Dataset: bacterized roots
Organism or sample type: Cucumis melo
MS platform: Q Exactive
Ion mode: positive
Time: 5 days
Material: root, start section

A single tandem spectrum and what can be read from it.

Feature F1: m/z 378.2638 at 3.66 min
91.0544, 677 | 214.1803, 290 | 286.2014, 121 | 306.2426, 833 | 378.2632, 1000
Ion formula probably C22H36NO4+. Confidence 0.87.
